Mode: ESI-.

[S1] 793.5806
# HIGH, >30%
125.096 [C8H13O-] / 187.096 [C9H15O4-] / 255.231 [C16H31O2-] / 293.211 [C18H29O3-]
# MID, 5-30%
261.133 [C12H21O6-] / 267.195 [C16H27O3-] / 281.247 [C18H33O2-] / 499.362 [C28H51O7-] / 537.341 [C30H49O8-] / 775.567 [C46H79O9- (loss of H2O)]
Annotation: Composition C46H81O10-; not identified further. Class: Glycerolipids. RT 253 s. Collision energy 35.

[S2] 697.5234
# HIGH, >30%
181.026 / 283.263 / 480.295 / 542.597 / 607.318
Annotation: Unknown. RT 296 s. Collision energy 35.

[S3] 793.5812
# HIGH, >30%
125.096 [C8H13O-] / 187.096 [C9H15O4-] / 255.231 [C16H31O2-] / 293.211 [C18H29O3-] / 499.362 [C28H51O7-] / 793.590
# MID, 5-30%
243.123 [C12H19O5-] / 261.132 [C12H21O6-] / 281.247 [C18H33O2-] / 537.341 [C30H49O8-]
Annotation: Composition C46H81O10-; not identified further. Class: Glycerolipids. RT 273 s. Collision energy 35.

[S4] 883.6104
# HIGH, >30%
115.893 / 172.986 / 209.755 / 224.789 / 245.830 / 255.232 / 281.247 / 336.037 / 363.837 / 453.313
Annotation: Not annotated. RT 238 s. Collision energy 35.

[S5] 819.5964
# HIGH, >30%
125.096 [C8H13O-] / 187.096 [C9H15O4-] / 281.247 [C18H33O2-] / 293.210 [C18H29O3-] / 525.378 [C30H53O7-] / 537.341 [C30H49O8-]
# MID, 5-30%
243.122 [C12H19O5-] / 261.132 [C12H21O6-] / 759.536 [C45H75O9- (loss of C3H8O)] / 819.593 [precursor]
Annotation: Composition C48H83O10-; not identified further. Class: Glycerolipids. RT 279 s. Collision energy 35.

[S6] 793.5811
# HIGH, >30%
125.096 [C8H13O-] / 187.096 [C9H15O4-] / 255.231 [C16H31O2-] / 293.211 [C18H29O3-] / 499.362 [C28H51O7-] / 537.341 [C30H49O8-]
# MID, 5-30%
243.122 [C12H19O5-] / 261.133 [C12H21O6-] / 775.573 [C46H79O9- (loss of H2O)] / 793.582 [precursor]
Annotation: Composition C46H81O10-; not identified further. RT 264 s. Collision energy 35.

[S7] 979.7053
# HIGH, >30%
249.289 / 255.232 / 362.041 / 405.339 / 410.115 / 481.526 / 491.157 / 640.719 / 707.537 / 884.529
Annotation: No confident match or formula. RT 249 s. Collision energy 35.

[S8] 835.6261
# HIGH, >30%
835.624 [precursor]
# MID, 5-30%
125.096 [C8H13O-] / 225.112 [C12H17O4-] / 243.122 [C12H19O5-] / 255.232 [C16H31O2-] / 281.248 [C18H33O2-] / 283.263 [C18H35O2-] / 297.242 [C18H33O3-] / 555.388 [C31H55O8-]
# LOW, <5%
356.846
Annotation: Composition C49H87O10-; not identified further. RT 244 s. Collision energy 35.

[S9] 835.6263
# HIGH, >30%
835.625 [precursor]
# MID, 5-30%
125.097 [C8H13O-] / 155.107 [C9H15O2-] / 181.122 [C11H17O2-] / 225.112 [C12H17O4-] / 255.231 [C16H31O2-] / 281.247 [C18H33O2-] / 297.244 [C18H33O3-] / 555.386 [C31H55O8-] / 597.397 [C33H57O9-]
Annotation: Composition C49H87O10-; not identified further. RT 250 s. Collision energy 35.

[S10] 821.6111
# HIGH, >30%
125.096 [C8H13O-] / 187.096 [C9H15O4-] / 261.133 [C12H21O6-] / 281.247 [C18H33O2-] / 295.226 [C18H31O3-] / 539.356 [C30H51O8-] / 775.570 [C46H79O9- (loss of C2H6O)] / 821.608 [precursor]
# MID, 5-30%
255.231 [C16H31O2-] / 525.377 [C30H53O7-]
Annotation: Composition C48H85O10-; not identified further. RT 283 s. Collision energy 35.

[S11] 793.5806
# HIGH, >30%
125.096 [C8H13O-] / 187.096 [C9H15O4-] / 255.231 [C16H31O2-] / 293.211 [C18H29O3-] / 499.362 [C28H51O7-] / 537.341 [C30H49O8-]
# MID, 5-30%
243.122 [C12H19O5-] / 261.133 [C12H21O6-] / 281.247 [C18H33O2-] / 775.568 [C46H79O9- (loss of H2O)]
Annotation: Composition C46H81O10-; not identified further. RT 256 s. Collision energy 35.

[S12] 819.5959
# HIGH, >30%
125.096 [C8H13O-] / 187.096 [C9H15O4-] / 281.247 [C18H33O2-] / 293.211 [C18H29O3-] / 295.226 [C18H31O3-] / 525.377 [C30H53O7-] / 819.591 [precursor]
# MID, 5-30%
255.232 [C16H31O2-] / 261.133 [C12H21O6-] / 523.362 [C30H51O7-]
Annotation: Composition C48H83O10-; not identified further. Class: Glycerolipids. RT 254 s. Collision energy 35.

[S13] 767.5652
# HIGH, >30%
125.096 [C8H13O-] / 187.096 [C9H15O4-] / 255.231 [C16H31O2-] / 267.195 [C16H27O3-] / 295.227 [C18H31O3-]
# MID, 5-30%
227.200 [C14H27O2-] / 261.133 [C12H21O6-] / 499.361 [C28H51O7-] / 511.326 [C28H47O8-] / 749.549 [C44H77O9- (loss of H2O)]
Annotation: Composition C44H79O10-; not identified further. RT 238 s. Collision energy 35.

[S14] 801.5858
# HIGH, >30%
125.096 [C8H13O-] / 281.247 / 293.211 / 525.378 / 801.586 [precursor]
# MID, 5-30%
187.096 / 243.122 / 261.132 / 537.341 / 755.560
Annotation: Ion C46H82NaO9-, likely [M+Na-2H]- of C46H84O9; structure open. This ion alone may not settle the call. RT 281 s. Collision energy 35.

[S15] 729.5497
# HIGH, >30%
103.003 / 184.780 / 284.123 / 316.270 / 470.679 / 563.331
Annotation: No confident match or formula. RT 282 s. Collision energy 35.

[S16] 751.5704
# HIGH, >30%
125.096 [C8H13O-] / 751.569 [precursor]
# MID, 5-30%
187.096 [C9H15O4-] / 227.200 [C14H27O2-] / 255.231 [C16H31O2-] / 261.133 [C12H21O6-] / 269.210 [C16H29O3-] / 471.331 [C26H47O7-] / 499.362 [C28H51O7-] / 513.340 [C28H49O8-]
Annotation: Ion C44H79O9-, likely [M-H]- of C44H80O9; structure open. RT 249 s. Collision energy 35.

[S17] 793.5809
# HIGH, >30%
125.096 [C8H13O-] / 187.096 [C9H15O4-] / 255.232 [C16H31O2-] / 293.211 [C18H29O3-] / 499.362 [C28H51O7-] / 537.341 [C30H49O8-]
# MID, 5-30%
97.065 [C6H9O-] / 243.122 [C12H19O5-] / 261.133 [C12H21O6-] / 775.569 [C46H79O9- (loss of H2O)]
Annotation: Composition C46H81O10-; not identified further. Class: Glycerolipids. RT 261 s. Collision energy 35.

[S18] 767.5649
# HIGH, >30%
125.096 [C8H13O-] / 187.097 [C9H15O4-] / 255.231 [C16H31O2-] / 267.195 [C16H27O3-] / 499.362 [C28H51O7-]
# MID, 5-30%
243.123 [C12H19O5-] / 261.133 [C12H21O6-] / 295.227 [C18H31O3-] / 511.325 [C28H47O8-] / 749.553 [C44H77O9- (loss of H2O)]
Annotation: Composition C44H79O10-; not identified further. RT 245 s. Collision energy 35.

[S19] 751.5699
# HIGH, >30%
125.096 [C8H13O-] / 751.569 [precursor]
# MID, 5-30%
187.096 [C9H15O4-] / 227.200 [C14H27O2-] / 243.122 [C12H19O5-] / 255.231 [C16H31O2-] / 261.133 [C12H21O6-] / 269.211 [C16H29O3-] / 297.241 [C18H33O3-] / 499.362 [C28H51O7-]
Annotation: Ion C44H79O9-, likely [M-H]- of C44H80O9; structure open. RT 246 s. Collision energy 35.

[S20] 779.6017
# HIGH, >30%
125.096 [C8H13O-] / 297.242 [C18H33O3-] / 779.602 [precursor]
# MID, 5-30%
187.096 [C9H15O4-] / 243.122 [C12H19O5-] / 255.231 [C16H31O2-] / 261.133 [C12H21O6-] / 499.362 [C28H51O7-] / 541.373 [C30H53O8-]
# LOW, <5%
123.081 [C8H11O-]
Annotation: Ion C46H83O9-, likely [M-H]- of C46H84O9; structure open. RT 295 s. Collision energy 35.

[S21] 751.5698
# HIGH, >30%
751.568 [precursor]
# MID, 5-30%
97.065 [C6H9O-] / 125.096 [C8H13O-] / 187.096 [C9H15O4-] / 255.231 [C16H31O2-] / 261.133 [C12H21O6-] / 269.210 [C16H29O3-] / 471.330 [C26H47O7-] / 499.362 [C28H51O7-] / 513.341 [C28H49O8-]
Annotation: Ion C44H79O9-, likely [M-H]- of C44H80O9; structure open. RT 259 s. Collision energy 35.

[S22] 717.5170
# HIGH, >30%
657.501
# MID, 5-30%
168.042 [C4H11NO4P-] / 174.048 / 222.772 / 475.301
Annotation: [M+HCOO]- of SM 32:2;O2, C37H73N2O6P (rule-based lipid annotation). RT 263 s. Collision energy 35.

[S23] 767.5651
# HIGH, >30%
125.096 [C8H13O-] / 187.096 [C9H15O4-] / 255.231 [C16H31O2-] / 267.195 [C16H27O3-] / 499.362 [C28H51O7-]
# MID, 5-30%
243.121 [C12H19O5-] / 261.133 [C12H21O6-] / 511.324 [C28H47O8-] / 749.548 [C44H77O9- (loss of H2O)] / 767.564 [precursor]
Annotation: Composition C44H79O10-; not identified further. RT 248 s. Collision energy 35.

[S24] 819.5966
# HIGH, >30%
125.096 [C8H13O-] / 187.096 [C9H15O4-] / 281.247 [C18H33O2-] / 293.211 [C18H29O3-] / 525.377 [C30H53O7-] / 537.341 [C30H49O8-]
# MID, 5-30%
243.122 [C12H19O5-] / 261.133 [C12H21O6-] / 801.585 [C48H81O9- (loss of H2O)] / 819.596 [precursor]
Annotation: Composition C48H83O10-; not identified further. Class: Glycerolipids. RT 267 s. Collision energy 35.

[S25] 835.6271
# HIGH, >30%
835.626 [precursor]
# MID, 5-30%
155.107 [C9H15O2-] / 181.123 [C11H17O2-] / 225.112 [C12H17O4-] / 255.232 [C16H31O2-] / 281.247 [C18H33O2-] / 297.242 [C18H33O3-] / 555.389 [C31H55O8-]
# LOW, <5%
243.122 [C12H19O5-] / 479.373 [C29H51O5-]
Annotation: Composition C49H87O10-; not identified further. RT 240 s. Collision energy 35.

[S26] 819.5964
# HIGH, >30%
125.096 [C8H13O-] / 187.096 [C9H15O4-] / 281.247 [C18H33O2-] / 293.211 [C18H29O3-] / 525.378 [C30H53O7-] / 537.341 [C30H49O8-]
# MID, 5-30%
243.122 [C12H19O5-] / 261.133 [C12H21O6-] / 801.585 [C48H81O9- (loss of H2O)] / 819.596 [precursor]
Annotation: Composition C48H83O10-; not identified further. Class: Glycerolipids. RT 270 s. Collision energy 35.

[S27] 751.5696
# HIGH, >30%
125.096 [C8H13O-] / 255.231 [C16H31O2-] / 751.570 [precursor]
# MID, 5-30%
187.096 [C9H15O4-] / 243.122 [C12H19O5-] / 261.133 [C12H21O6-] / 269.211 [C16H29O3-] / 499.362 [C28H51O7-] / 513.341 [C28H49O8-]
# LOW, <5%
471.331 [C26H47O7-]
Annotation: Ion C44H79O9-, likely [M-H]- of C44H80O9; structure open. RT 255 s. Collision energy 35.

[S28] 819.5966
# HIGH, >30%
125.096 [C8H13O-] / 187.096 [C9H15O4-] / 281.247 [C18H33O2-] / 293.211 [C18H29O3-] / 525.378 [C30H53O7-] / 537.341 [C30H49O8-]
# MID, 5-30%
243.122 [C12H19O5-] / 261.133 [C12H21O6-] / 801.586 [C48H81O9- (loss of H2O)] / 819.597 [precursor]
Annotation: Composition C48H83O10-; not identified further. Class: Glycerolipids. RT 260 s. Collision energy 35.

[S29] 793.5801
# HIGH, >30%
125.096 [C8H13O-] / 187.096 [C9H15O4-] / 255.231 [C16H31O2-] / 293.211 [C18H29O3-] / 499.362 [C28H51O7-] / 537.341 [C30H49O8-] / 793.583 [precursor]
# MID, 5-30%
97.065 [C6H9O-] / 243.122 [C12H19O5-] / 261.133 [C12H21O6-]
Annotation: Composition C46H81O10-; not identified further. Class: Glycerolipids. RT 268 s. Collision energy 35.

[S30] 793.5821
# HIGH, >30%
125.096 [C8H13O-] / 187.096 [C9H15O4-] / 255.231 [C16H31O2-] / 293.211 [C18H29O3-] / 499.362 [C28H51O7-] / 537.341 [C30H49O8-] / 793.583 [precursor]
# MID, 5-30%
261.133 [C12H21O6-] / 281.247 [C18H33O2-] / 775.566 [C46H79O9- (loss of H2O)]
Annotation: Composition C46H81O10-; not identified further. Class: Glycerolipids. RT 270 s. Collision energy 35.

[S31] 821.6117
# HIGH, >30%
125.096 [C8H13O-] / 187.096 [C9H15O4-] / 281.247 [C18H33O2-] / 295.226 [C18H31O3-] / 775.570 [C46H79O9- (loss of C2H6O)] / 821.609 [precursor]
# MID, 5-30%
255.231 [C16H31O2-] / 261.133 [C12H21O6-] / 525.377 [C30H53O7-] / 539.358 [C30H51O8-]
Annotation: Composition C48H85O10-; not identified further. RT 286 s. Collision energy 35.

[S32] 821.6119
# HIGH, >30%
125.096 [C8H13O-] / 187.096 [C9H15O4-] / 281.247 [C18H33O2-] / 295.226 [C18H31O3-] / 525.377 [C30H53O7-] / 539.357 [C30H51O8-]
# MID, 5-30%
243.123 [C12H19O5-] / 261.133 [C12H21O6-] / 775.571 [C46H79O9- (loss of C2H6O)] / 803.601 [C48H83O9- (loss of H2O)]
Annotation: Composition C48H85O10-; not identified further. RT 296 s. Collision energy 35.

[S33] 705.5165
# HIGH, >30%
645.501
# MID, 5-30%
168.043 [C4H11NO4P-] / 169.920 / 226.140 / 275.083 / 418.069 / 601.924 / 616.713 / 626.330 / 700.947
Annotation: [M+HCOO]- of SM 31:1;O2, C36H73N2O6P (rule-based lipid annotation). RT 286 s. Collision energy 35.

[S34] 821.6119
# HIGH, >30%
125.096 [C8H13O-] / 187.096 [C9H15O4-] / 281.247 [C18H33O2-] / 295.226 [C18H31O3-] / 525.378 [C30H53O7-] / 539.357 [C30H51O8-] / 775.569 [C46H79O9- (loss of C2H6O)]
# MID, 5-30%
255.231 [C16H31O2-] / 261.133 [C12H21O6-] / 821.607 [precursor]
Annotation: Composition C48H85O10-; not identified further. RT 293 s. Collision energy 35.

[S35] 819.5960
# HIGH, >30%
125.096 [C8H13O-] / 187.096 [C9H15O4-] / 281.247 [C18H33O2-] / 293.210 [C18H29O3-] / 525.377 [C30H53O7-] / 537.341 [C30H49O8-]
# MID, 5-30%
243.122 [C12H19O5-] / 261.133 [C12H21O6-] / 801.586 [C48H81O9- (loss of H2O)] / 819.589 [precursor]
Annotation: Composition C48H83O10-; not identified further. Class: Glycerolipids. RT 257 s. Collision energy 35.

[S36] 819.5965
# HIGH, >30%
125.096 [C8H13O-] / 187.096 [C9H15O4-] / 281.247 [C18H33O2-] / 293.210 [C18H29O3-] / 525.378 [C30H53O7-] / 537.341 [C30H49O8-] / 819.596 [precursor]
# MID, 5-30%
261.133 [C12H21O6-] / 283.262 [C18H35O2-] / 801.585 [C48H81O9- (loss of H2O)]
Annotation: Composition C48H83O10-; not identified further. RT 276 s. Collision energy 35.

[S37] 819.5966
# HIGH, >30%
125.096 [C8H13O-] / 187.096 [C9H15O4-] / 281.247 [C18H33O2-] / 293.211 [C18H29O3-] / 525.378 [C30H53O7-] / 537.342 [C30H49O8-]
# MID, 5-30%
243.122 [C12H19O5-] / 261.132 [C12H21O6-] / 283.263 [C18H35O2-] / 819.596 [precursor]
Annotation: Composition C48H83O10-; not identified further. Class: Glycerolipids. RT 273 s. Collision energy 35.

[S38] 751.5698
# HIGH, >30%
125.096 [C8H13O-] / 751.569 [precursor]
# MID, 5-30%
187.096 [C9H15O4-] / 243.122 [C12H19O5-] / 255.231 [C16H31O2-] / 261.133 [C12H21O6-] / 269.211 [C16H29O3-] / 499.362 [C28H51O7-] / 513.341 [C28H49O8-]
# LOW, <5%
297.242 [C18H33O3-]
Annotation: Ion C44H79O9-, likely [M-H]- of C44H80O9; structure open. RT 252 s. Collision energy 35.

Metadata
Source: Homo sapiens
Instrument: Obitrap ID-X Tribrid
Method: HILIC, negative ESI, metabolomics
Material: tibial bone
Clinical group: deceased body donor
Time: 872 days post-mortem
Decomposition stage: Skeletonised
Dataset: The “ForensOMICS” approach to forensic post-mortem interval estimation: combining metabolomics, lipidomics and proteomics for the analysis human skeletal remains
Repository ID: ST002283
